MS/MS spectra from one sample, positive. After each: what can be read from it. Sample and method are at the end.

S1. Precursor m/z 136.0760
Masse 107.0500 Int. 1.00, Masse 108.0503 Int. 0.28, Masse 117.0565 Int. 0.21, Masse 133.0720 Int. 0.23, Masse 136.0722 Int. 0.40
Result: Ion formula C8H10NO+; adduct and structure open. Estimated probability 0.92. tR 1.1 min. Energy setting: 15.
Annotated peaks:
107.0500 = C7H7O+ (CH3N lost)

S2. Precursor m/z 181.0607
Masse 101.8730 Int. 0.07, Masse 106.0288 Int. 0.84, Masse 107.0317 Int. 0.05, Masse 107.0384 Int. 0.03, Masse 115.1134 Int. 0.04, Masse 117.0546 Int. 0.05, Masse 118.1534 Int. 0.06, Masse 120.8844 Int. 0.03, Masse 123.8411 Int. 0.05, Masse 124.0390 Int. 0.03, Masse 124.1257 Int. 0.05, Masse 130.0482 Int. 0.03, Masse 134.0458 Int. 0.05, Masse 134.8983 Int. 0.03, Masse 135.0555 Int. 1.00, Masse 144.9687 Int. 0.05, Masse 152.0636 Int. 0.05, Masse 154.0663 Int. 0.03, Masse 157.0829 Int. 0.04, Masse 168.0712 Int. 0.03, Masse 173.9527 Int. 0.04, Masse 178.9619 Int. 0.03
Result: C8H9N2O3+; most likely C8H8N2O3 as [M+H]+. No structure assigned. Estimated probability 0.91. tR 2.1 min. Energy setting: 15.
Annotated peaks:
106.0288 = C6H4NO+ (C2H5NO2 lost)
135.0555 = C7H7N2O+ (CH2O2 lost)

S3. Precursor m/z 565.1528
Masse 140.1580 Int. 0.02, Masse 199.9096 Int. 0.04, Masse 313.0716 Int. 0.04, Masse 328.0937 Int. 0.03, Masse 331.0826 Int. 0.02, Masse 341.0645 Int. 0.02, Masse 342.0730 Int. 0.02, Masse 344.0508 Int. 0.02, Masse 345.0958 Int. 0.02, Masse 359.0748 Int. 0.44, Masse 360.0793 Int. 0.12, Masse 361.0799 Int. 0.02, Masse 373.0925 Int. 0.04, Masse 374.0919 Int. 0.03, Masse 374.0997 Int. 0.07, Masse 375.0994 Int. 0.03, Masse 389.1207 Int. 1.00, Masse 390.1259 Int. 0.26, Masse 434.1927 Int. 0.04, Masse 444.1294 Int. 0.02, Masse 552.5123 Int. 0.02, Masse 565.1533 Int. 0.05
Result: C26H29O14+; most likely C26H28O14 as [M+H]+. No structure assigned. Estimated probability 0.93. tR 6.0 min. Energy setting: 15.
Annotated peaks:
313.0716 = C17H13O6+
359.0748 = C18H15O8+
389.1207 = C20H21O8+
565.1533 = precursor

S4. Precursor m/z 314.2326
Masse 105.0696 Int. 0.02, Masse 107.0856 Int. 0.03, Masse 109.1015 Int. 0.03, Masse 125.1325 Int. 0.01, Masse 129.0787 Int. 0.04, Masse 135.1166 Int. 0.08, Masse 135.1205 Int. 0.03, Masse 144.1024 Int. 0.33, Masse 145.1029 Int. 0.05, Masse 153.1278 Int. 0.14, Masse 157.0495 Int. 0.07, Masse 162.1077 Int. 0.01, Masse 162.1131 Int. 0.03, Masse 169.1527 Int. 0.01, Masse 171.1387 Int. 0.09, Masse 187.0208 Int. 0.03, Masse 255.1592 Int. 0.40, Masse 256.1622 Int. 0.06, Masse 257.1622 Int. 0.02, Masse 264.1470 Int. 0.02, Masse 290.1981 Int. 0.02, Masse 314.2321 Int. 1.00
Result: Ion formula C17H32NO4+; adduct and structure open. Class: Fatty Acyls. Estimated probability 1.00. tR 6.7 min. Energy setting: 15.
Annotated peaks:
105.0696 = C8H9+
107.0856 = C8H11+
109.1015 = C8H13+
135.1166 = C10H15+
144.1024 = C7H14NO2+
153.1278 = C10H17O+
157.0495 = C7H9O4+
162.1131 = C7H16NO3+
171.1387 = C10H19O2+
255.1592 = C14H23O4+ (C3H9N lost)
314.2321 = precursor

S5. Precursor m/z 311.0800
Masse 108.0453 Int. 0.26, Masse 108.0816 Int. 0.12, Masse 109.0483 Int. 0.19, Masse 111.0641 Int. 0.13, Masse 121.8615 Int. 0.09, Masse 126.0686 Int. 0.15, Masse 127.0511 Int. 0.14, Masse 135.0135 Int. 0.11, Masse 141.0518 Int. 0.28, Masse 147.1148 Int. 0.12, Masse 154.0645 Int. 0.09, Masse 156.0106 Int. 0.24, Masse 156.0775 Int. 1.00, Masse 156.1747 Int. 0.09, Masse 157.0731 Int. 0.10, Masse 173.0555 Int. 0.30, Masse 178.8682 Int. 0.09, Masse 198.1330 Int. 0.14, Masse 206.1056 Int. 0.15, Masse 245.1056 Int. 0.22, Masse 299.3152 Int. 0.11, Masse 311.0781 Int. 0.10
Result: Sulfadimethoxine, COc1cc(NS(=O)(=O)c2ccc(N)cc2)nc(OC)n1 or a close isomer (C12H14N4O4S, [M+H]+). Class: Benzene and substituted derivatives. Estimated probability 0.93. tR 7.3 min. Energy setting: 15.
Chance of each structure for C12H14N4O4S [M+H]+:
0.45 Sulfadimethoxine, COc1cc(NS(=O)(=O)c2ccc(N)cc2)nc(OC)n1
0.31 Sulfadoxine, COc1ncnc(NS(=O)(=O)c2ccc(N)cc2)c1OC
0.16 sulphamoprine, COc1cc(OC)nc(NS(=O)(=O)c2ccc(N)cc2)n1
0.08 none of these
Annotated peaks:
108.0453 = C6H6NO+
108.0816 = C7H10N+
127.0511 = C5H7N2O2+
156.0106 = C6H6NO2S+
156.0775 = C6H10N3O2+
157.0731 = C5H9N4O2+
173.0555 = C6H9N2O4+
245.1056 = C12H13N4O2+ (H2O2S lost)
311.0781 = precursor

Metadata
MS platform: Waters SYNAPT G2-S
